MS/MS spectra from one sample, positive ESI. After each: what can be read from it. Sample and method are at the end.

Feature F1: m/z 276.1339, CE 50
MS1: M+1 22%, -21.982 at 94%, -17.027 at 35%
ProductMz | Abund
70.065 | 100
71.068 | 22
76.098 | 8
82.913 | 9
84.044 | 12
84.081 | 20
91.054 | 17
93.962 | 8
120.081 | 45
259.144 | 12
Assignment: Tentative composition C14H18N3O3+. Class: Carboxylic acids and derivatives. Estimated probability 0.86. Retention 1.8 min.
Peak assignments: 120.081 C8H10N+; 91.054 C7H7+; 84.081 C5H10N+; 84.044 C4H6NO+; 70.065 C4H8N+

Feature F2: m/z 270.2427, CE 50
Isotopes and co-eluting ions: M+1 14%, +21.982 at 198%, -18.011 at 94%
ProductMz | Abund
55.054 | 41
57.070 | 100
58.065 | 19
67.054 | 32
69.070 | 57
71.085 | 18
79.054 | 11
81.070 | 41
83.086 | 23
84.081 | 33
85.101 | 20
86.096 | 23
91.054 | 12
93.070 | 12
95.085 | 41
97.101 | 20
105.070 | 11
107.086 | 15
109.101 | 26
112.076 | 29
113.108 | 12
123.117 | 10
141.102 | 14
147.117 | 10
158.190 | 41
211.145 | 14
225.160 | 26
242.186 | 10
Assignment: Composition C16H32NO2+; not identified further. Estimated probability 0.98. Retention 0.8 min.
Peak assignments: 158.190 C10H24N+; 147.117 C11H15+; 123.117 C9H15+; 112.076 C6H10NO+; 109.101 C8H13+; 107.086 C8H11+; 105.070 C8H9+; 97.101 C7H13+; 95.085 C7H11+; 93.070 C7H9+; 91.054 C7H7+; 86.096 C5H12N+; 85.101 C6H13+; 84.081 C5H10N+; 83.086 C6H11+; 81.070 C6H9+; 79.054 C6H7+; 71.085 C5H11+; 69.070 C5H9+; 67.054 C5H7+; 58.065 C3H8N+; 57.070 C4H9+; 55.054 C4H7+

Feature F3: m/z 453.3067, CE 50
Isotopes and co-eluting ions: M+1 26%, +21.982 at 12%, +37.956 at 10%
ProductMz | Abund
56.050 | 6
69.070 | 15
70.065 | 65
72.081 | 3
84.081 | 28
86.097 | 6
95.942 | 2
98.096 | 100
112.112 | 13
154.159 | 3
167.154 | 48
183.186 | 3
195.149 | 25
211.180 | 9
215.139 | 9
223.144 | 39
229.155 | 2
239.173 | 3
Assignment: Tentative composition C23H41N4O5+. Estimated probability 0.69. Retention 1.6 min.
Peak assignments: 223.144 C12H19N2O2+; 215.139 C10H19N2O3+; 211.180 C12H23N2O+; 195.149 C11H19N2O+; 167.154 C10H19N2+; 112.112 C7H14N+; 98.096 C6H12N+; 86.097 C5H12N+; 84.081 C5H10N+; 70.065 C4H8N+; 69.070 C5H9+; 56.050 C3H6N+

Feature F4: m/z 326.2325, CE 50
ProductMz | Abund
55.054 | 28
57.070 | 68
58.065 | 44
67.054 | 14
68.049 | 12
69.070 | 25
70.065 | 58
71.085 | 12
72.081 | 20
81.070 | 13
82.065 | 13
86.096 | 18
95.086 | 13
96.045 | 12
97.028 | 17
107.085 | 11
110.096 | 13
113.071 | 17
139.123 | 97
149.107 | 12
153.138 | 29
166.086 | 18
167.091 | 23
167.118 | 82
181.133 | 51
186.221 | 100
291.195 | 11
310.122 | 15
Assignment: Composition C18H32NO4+; not identified further. Another ion of the same compound would help confirm this. Estimated probability 0.96. Retention 0.8 min.
Peak assignments: 291.195 C18H27O3+ (H2O + NH3 lost); 186.221 C12H28N+; 166.086 C9H12NO2+; 110.096 C7H12N+; 107.085 C8H11+; 97.028 C5H5O2+; 96.045 C5H6NO+; 95.086 C7H11+; 86.096 C5H12N+; 82.065 C5H8N+; 81.070 C6H9+; 72.081 C4H10N+; 71.085 C5H11+; 70.065 C4H8N+; 69.070 C5H9+; 68.049 C4H6N+; 67.054 C5H7+; 58.065 C3H8N+; 57.070 C4H9+; 55.054 C4H7+

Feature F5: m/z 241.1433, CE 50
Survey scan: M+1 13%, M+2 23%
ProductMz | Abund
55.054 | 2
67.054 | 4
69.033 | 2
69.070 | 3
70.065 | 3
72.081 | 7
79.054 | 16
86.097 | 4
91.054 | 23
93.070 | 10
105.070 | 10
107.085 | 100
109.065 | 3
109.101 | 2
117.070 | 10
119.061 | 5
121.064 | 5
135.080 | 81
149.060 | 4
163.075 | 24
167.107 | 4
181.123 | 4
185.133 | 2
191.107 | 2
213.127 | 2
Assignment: C13H21O4+; most likely C13H20O4 as [M+H]+. No structure assigned. Estimated probability 0.97. Retention 0.7 min.
Peak assignments: 167.107 C10H15O2+ (C3H6O2 lost); 163.075 C10H11O2+ (C3H10O2 lost); 135.080 C9H11O+; 121.064 C8H9O+; 117.070 C9H9+; 107.085 C8H11+; 105.070 C8H9+; 93.070 C7H9+; 91.054 C7H7+; 79.054 C6H7+
Ranked candidates for C13H20O4 [M+H]+: 0.12 CCOC(=O)C(C)=CC1C(C(=O)OC)C1(C)C; 0.06 1-O-ethyl 9-O-methyl (2E,7E)-2-methylnona-2,7-dienedioate, CCOC(=O)C(C)=CCCCC=CC(=O)OC; 0.05 CCOC(=O)C1C(C=C(C)C(=O)OC)C1(C)C; 0.04 CCOC(=O)C(C)=CC=CCC(C)C(=O)OC; 0.73 other

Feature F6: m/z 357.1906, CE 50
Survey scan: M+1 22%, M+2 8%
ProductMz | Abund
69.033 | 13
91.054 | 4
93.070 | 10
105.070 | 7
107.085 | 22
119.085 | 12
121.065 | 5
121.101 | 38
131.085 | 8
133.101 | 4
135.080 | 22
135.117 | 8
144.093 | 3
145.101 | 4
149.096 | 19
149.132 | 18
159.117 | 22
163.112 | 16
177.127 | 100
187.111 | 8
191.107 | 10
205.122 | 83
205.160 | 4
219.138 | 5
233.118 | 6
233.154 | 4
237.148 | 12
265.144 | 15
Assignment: C18H29O7+; most likely C18H28O7 as [M+H]+. No structure assigned. Estimated probability 0.84. Retention 0.7 min.
Peak assignments: 265.144 C15H21O4+ (C3H8O3 lost); 237.148 C14H21O3+; 233.154 C15H21O2+; 219.138 C14H19O2+; 205.122 C13H17O2+; 191.107 C12H15O2+; 187.111 C13H15O+; 177.127 C12H17O+; 163.112 C11H15O+; 159.117 C12H15+; 149.132 C11H17+; 149.096 C10H13O+; 135.117 C10H15+; 135.080 C9H11O+; 131.085 C10H11+; 121.101 C9H13+; 121.065 C8H9O+; 119.085 C9H11+; 107.085 C8H11+; 105.070 C8H9+; 93.070 C7H9+; 91.054 C7H7+; 69.033 C4H5O+

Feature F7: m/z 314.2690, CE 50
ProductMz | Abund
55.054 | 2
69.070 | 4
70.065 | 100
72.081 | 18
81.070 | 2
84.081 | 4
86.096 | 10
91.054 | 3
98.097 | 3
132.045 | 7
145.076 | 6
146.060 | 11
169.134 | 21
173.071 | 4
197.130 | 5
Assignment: Composition C18H36NO3+; not identified further. Estimated probability 0.97. Retention 0.9 min.
Peak assignments: 86.096 C5H12N+; 84.081 C5H10N+; 72.081 C4H10N+; 70.065 C4H8N+

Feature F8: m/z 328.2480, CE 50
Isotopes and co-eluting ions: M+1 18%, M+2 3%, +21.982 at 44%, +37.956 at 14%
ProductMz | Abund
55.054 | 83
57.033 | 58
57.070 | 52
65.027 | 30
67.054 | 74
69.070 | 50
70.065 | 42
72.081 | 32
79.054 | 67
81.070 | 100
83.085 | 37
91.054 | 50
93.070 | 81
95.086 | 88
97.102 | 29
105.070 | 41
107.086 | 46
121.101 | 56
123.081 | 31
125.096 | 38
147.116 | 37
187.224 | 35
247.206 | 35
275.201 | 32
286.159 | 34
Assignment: Composition C18H34NO4+; not identified further. Estimated probability 1.00. Retention 0.8 min.
Peak assignments: 275.201 C18H27O2+ (2 H2O + NH3 lost); 247.206 C17H27O+ (CH7NO3 lost); 147.116 C11H15+; 125.096 C8H13O+; 123.081 C8H11O+; 121.101 C9H13+; 107.086 C8H11+; 105.070 C8H9+; 95.086 C7H11+; 93.070 C7H9+; 91.054 C7H7+; 83.085 C6H11+; 81.070 C6H9+; 79.054 C6H7+; 69.070 C5H9+; 67.054 C5H7+; 57.070 C4H9+; 57.033 C3H5O+; 55.054 C4H7+

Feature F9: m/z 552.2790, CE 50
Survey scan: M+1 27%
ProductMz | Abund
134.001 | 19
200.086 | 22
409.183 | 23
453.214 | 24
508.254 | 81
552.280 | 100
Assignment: C24H43KN5O7+; most likely C24H43N5O7 as [M+K]+. No structure assigned. Class: Polypeptides. Another ion of the same compound would help confirm this. Estimated probability 0.93. Retention 4.5 min.
Peak assignments: 552.280 C24H43KN5O7+ precursor; 508.254 C22H39KN5O6+ (C2H4O lost); 453.214 C22H32KN5O3+•

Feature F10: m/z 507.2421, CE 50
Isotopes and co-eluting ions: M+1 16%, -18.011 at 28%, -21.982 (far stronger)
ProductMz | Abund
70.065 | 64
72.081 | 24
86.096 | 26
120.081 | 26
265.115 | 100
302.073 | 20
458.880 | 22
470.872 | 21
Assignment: Composition C22H36N4NaO8+; not identified further. Another ion of the same compound would help confirm this. Estimated probability 0.96. Retention 2.0 min.
Peak assignments: 265.115 C11H18N2NaO4+; 120.081 C8H10N+; 86.096 C5H12N+; 72.081 C4H10N+; 70.065 C4H8N+

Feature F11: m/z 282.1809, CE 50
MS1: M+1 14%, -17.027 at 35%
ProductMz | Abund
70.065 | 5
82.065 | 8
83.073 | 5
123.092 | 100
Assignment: C14H24N3O3+; most likely C14H23N3O3 as [M+H]+. No structure assigned. Class: Carboxylic acids and derivatives. Estimated probability 0.86. Retention 1.5 min.
Peak assignments: 123.092 C7H11N2+; 82.065 C5H8N+; 70.065 C4H8N+

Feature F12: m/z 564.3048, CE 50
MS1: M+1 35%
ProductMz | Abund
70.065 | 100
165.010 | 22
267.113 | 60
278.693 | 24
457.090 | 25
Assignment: Unknown. Retention 5.5 min.

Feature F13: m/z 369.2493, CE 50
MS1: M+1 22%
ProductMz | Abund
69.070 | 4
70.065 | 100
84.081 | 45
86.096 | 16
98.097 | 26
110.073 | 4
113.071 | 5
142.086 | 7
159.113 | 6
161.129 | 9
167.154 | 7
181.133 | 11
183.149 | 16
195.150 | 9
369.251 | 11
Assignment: Tentative composition C18H33N4O4+. Estimated probability 0.65. Retention 6.2 min.
Peak assignments: 369.251 C18H33N4O4+ precursor; 195.150 C11H19N2O+; 183.149 C10H19N2O+; 181.133 C10H17N2O+; 167.154 C10H19N2+; 161.129 C7H17N2O2+; 159.113 C7H15N2O2+; 142.086 C7H12NO2+; 113.071 C5H9N2O+; 98.097 C6H12N+; 86.096 C5H12N+; 84.081 C5H10N+; 70.065 C4H8N+; 69.070 C5H9+

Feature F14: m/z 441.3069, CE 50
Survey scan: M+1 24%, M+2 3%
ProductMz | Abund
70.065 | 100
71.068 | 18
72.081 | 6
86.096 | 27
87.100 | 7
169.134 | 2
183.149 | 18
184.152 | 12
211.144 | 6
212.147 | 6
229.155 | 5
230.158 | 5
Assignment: C22H41N4O5+; most likely C22H40N4O5 as [M+H]+. No structure assigned. Estimated probability 0.99. Retention 0.9 min.
Peak assignments: 229.155 C11H21N2O3+; 211.144 C11H19N2O2+; 183.149 C10H19N2O+; 86.096 C5H12N+; 72.081 C4H10N+; 70.065 C4H8N+

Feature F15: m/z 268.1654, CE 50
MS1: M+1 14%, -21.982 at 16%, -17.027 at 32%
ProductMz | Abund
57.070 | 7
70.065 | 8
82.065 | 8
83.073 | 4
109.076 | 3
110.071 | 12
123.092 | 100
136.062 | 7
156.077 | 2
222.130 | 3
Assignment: C13H22N3O3+; most likely C13H21N3O3 as [M+H]+. No structure assigned. Estimated probability 0.98. Retention 1.6 min.
Peak assignments: 123.092 C7H11N2+; 110.071 C5H8N3+; 82.065 C5H8N+; 70.065 C4H8N+; 57.070 C4H9+

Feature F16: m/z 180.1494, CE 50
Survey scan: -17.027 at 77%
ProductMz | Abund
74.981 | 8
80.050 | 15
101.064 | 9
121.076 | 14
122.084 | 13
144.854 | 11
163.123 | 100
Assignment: C10H18N3+; most likely C10H17N3 as [M+H]+. No structure assigned. Estimated probability 0.94. Retention 2.8 min.
Peak assignments: 163.123 C10H15N2+ (NH3 lost); 122.084 C7H10N2+•; 121.076 C7H9N2+ (C3H9N lost); 80.050 C5H6N+

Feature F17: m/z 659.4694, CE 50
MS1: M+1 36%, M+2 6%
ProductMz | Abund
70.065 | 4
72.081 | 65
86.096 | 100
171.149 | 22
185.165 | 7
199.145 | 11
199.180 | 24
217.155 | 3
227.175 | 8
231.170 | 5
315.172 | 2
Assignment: Tentative composition C32H63N6O8+. Estimated probability 0.84. Retention 2.1 min.
Peak assignments: 231.170 C11H23N2O3+; 227.175 C12H23N2O2+; 199.180 C11H23N2O+; 185.165 C10H21N2O+; 171.149 C9H19N2O+; 86.096 C5H12N+; 72.081 C4H10N+; 70.065 C4H8N+
Ranked candidates for C16H31N3O4 [2M+H]+: 0.18 Val-Leu-Val, CC(C)CC(NC(=O)C(N)C(C)C)C(=O)NC(C(=O)O)C(C)C; 0.08 Val-Val-Ile, CCC(C)C(NC(=O)C(NC(=O)C(N)C(C)C)C(C)C)C(=O)O; 0.05 Val-Ile-Val, CCC(C)C(NC(=O)C(N)C(C)C)C(=O)NC(C(=O)O)C(C)C; 0.04 Val-Val-Leu, CC(C)CC(NC(=O)C(NC(=O)C(N)C(C)C)C(C)C)C(=O)O; 0.65 other

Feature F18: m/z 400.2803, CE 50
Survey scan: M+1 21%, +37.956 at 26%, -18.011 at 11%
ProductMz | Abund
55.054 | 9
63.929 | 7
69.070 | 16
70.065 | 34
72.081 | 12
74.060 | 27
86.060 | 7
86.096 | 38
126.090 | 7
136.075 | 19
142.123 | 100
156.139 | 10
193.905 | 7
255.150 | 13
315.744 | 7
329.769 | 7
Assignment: Formula only (level 4): C20H37N3O5, [M+H]+. Retention 1.5 min.
Peak assignments: 156.139 C9H18NO+; 142.123 C8H16NO+; 136.075 C8H10NO+; 86.096 C5H12N+; 86.060 C4H8NO+; 74.060 C3H8NO+; 72.081 C4H10N+; 70.065 C4H8N+; 69.070 C5H9+; 55.054 C4H7+

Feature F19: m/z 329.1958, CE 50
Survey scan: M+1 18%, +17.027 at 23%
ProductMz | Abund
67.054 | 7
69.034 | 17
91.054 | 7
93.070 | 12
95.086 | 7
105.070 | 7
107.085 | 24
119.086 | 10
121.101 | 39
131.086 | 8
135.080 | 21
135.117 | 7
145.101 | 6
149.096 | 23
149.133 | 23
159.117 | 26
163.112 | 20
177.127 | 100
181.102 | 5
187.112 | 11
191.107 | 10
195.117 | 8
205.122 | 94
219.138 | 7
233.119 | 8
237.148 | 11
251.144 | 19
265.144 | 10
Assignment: C17H29O6+; most likely C17H28O6 as [M+H]+. No structure assigned. Estimated probability 0.94. Retention 0.8 min.
Peak assignments: 265.144 C15H21O4+ (C2H8O2 lost); 237.148 C14H21O3+ (C3H8O3 lost); 219.138 C14H19O2+; 195.117 C15H15+; 181.102 C14H13+; 177.127 C12H17O+; 163.112 C11H15O+; 159.117 C12H15+; 149.133 C11H17+; 149.096 C10H13O+; 145.101 C11H13+; 135.117 C10H15+; 135.080 C9H11O+; 131.086 C10H11+; 121.101 C9H13+; 119.086 C9H11+; 107.085 C8H11+; 105.070 C8H9+; 95.086 C7H11+; 93.070 C7H9+; 91.054 C7H7+; 69.034 C4H5O+; 67.054 C5H7+

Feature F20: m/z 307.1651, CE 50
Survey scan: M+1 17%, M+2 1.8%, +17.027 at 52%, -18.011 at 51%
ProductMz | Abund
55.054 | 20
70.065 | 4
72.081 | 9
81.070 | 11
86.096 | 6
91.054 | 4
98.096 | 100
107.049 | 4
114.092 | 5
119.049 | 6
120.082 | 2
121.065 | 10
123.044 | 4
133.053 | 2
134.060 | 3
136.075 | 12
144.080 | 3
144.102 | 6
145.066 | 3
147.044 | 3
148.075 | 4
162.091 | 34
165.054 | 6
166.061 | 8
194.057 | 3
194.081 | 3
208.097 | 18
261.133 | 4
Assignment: C16H23N2O4+; most likely C16H22N2O4 as [M+H]+. No structure assigned. Class: Carboxylic acids and derivatives. Estimated probability 0.93. Retention 1.7 min.
Peak assignments: 208.097 C11H14NO3+ (C5H9NO lost); 165.054 C9H9O3+; 162.091 C10H12NO+; 144.102 C7H14NO2+; 136.075 C8H10NO+; 123.044 C7H7O2+; 121.065 C8H9O+; 119.049 C8H7O+; 114.092 C6H12NO+; 98.096 C6H12N+; 91.054 C7H7+; 86.096 C5H12N+; 81.070 C6H9+; 72.081 C4H10N+; 70.065 C4H8N+; 55.054 C4H7+

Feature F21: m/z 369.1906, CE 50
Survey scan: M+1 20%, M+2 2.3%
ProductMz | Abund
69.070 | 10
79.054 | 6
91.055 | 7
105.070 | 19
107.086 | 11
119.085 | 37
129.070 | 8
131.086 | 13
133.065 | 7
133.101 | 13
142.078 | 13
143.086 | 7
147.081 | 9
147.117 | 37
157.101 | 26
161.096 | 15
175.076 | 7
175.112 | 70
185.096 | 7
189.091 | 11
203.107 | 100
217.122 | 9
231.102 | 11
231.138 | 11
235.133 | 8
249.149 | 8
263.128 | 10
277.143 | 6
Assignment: C19H29O7+; most likely C19H28O7 as [M+H]+. No structure assigned. Estimated probability 0.93. Retention 0.7 min.
Peak assignments: 277.143 C16H21O4+ (C3H8O3 lost); 263.128 C15H19O4+; 249.149 C15H21O3+; 235.133 C14H19O3+; 231.138 C15H19O2+; 217.122 C14H17O2+; 203.107 C13H15O2+; 189.091 C12H13O2+; 185.096 C13H13O+; 175.112 C12H15O+; 175.076 C11H11O2+; 161.096 C11H13O+; 157.101 C12H13+; 147.117 C11H15+; 147.081 C10H11O+; 143.086 C11H11+; 142.078 C11H10+•; 133.101 C10H13+; 133.065 C9H9O+; 131.086 C10H11+; 129.070 C10H9+; 119.085 C9H11+; 107.086 C8H11+; 105.070 C8H9+; 91.055 C7H7+; 79.054 C6H7+; 69.070 C5H9+

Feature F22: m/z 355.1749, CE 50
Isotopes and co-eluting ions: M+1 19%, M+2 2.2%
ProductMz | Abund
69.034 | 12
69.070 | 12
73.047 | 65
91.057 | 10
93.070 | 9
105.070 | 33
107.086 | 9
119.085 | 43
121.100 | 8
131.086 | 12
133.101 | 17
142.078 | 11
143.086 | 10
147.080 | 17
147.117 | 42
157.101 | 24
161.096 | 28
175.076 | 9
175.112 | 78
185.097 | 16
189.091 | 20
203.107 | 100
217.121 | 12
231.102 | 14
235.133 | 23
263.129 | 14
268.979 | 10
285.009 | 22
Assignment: C18H27O7+; most likely C18H26O7 as [M+H]+. No structure assigned. Estimated probability 0.97. Retention 0.7 min.
Peak assignments: 235.133 C14H19O3+; 203.107 C13H15O2+; 189.091 C12H13O2+; 185.097 C13H13O+; 175.112 C12H15O+; 161.096 C11H13O+; 157.101 C12H13+; 147.117 C11H15+; 147.080 C10H11O+; 143.086 C11H11+; 142.078 C11H10+•; 133.101 C10H13+; 131.086 C10H11+; 121.100 C9H13+; 119.085 C9H11+; 107.086 C8H11+; 105.070 C8H9+; 93.070 C7H9+; 69.070 C5H9+; 69.034 C4H5O+

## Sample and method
Species: Escherichia coli
MS platform: Thermo Orbitrap Exploris 240
Strain: clinical isolate
Dose: 4x MIC
Time: 2 h
Material: culture supernatant
Dataset: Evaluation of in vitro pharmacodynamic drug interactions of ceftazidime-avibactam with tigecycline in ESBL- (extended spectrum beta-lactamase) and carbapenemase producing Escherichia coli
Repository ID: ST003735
